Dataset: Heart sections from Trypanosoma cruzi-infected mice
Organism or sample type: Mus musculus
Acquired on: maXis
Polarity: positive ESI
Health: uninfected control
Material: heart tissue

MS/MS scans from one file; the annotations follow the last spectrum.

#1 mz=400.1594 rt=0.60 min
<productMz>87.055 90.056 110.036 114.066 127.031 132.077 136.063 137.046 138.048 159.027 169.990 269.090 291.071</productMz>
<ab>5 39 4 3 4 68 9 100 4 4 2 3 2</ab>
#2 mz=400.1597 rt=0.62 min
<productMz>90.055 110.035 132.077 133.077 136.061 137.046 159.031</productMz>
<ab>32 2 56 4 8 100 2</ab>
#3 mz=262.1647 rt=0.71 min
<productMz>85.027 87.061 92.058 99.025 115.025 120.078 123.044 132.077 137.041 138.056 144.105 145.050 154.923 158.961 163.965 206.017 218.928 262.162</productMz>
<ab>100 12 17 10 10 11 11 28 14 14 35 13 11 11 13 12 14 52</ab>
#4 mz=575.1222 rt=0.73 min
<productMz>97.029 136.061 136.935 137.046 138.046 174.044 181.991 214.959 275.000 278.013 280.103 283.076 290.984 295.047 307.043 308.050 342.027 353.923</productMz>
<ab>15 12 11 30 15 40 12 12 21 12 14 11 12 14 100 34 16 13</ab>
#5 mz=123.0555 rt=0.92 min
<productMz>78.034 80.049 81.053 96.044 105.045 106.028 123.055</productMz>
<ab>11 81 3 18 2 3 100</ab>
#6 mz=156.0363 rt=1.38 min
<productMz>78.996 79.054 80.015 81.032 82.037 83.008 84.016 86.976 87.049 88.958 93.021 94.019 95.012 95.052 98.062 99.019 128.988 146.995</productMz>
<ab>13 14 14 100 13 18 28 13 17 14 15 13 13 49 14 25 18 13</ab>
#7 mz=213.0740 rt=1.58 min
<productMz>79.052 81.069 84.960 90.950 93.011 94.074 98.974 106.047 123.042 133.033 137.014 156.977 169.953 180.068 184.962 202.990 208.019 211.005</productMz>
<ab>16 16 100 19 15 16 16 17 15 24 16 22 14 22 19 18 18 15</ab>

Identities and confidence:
1 (400.1594): Unassigned.
2 (400.1597): No annotation.
3 (262.1647): Unknown.
4 (575.1222): Unknown.
5 (123.0555): Ion formula C6H7N2O+; adduct and structure open.
Annotated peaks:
78.034: C5H4N+ (loss of CH3NO)
80.049: C5H6N+ (loss of HNCO)
96.044: C5H6NO+ (loss of HCN)
106.028: C6H4NO+ (loss of NH3)
123.055: precursor
6 (156.0363): No confident match or formula.
7 (213.0740): Unknown.
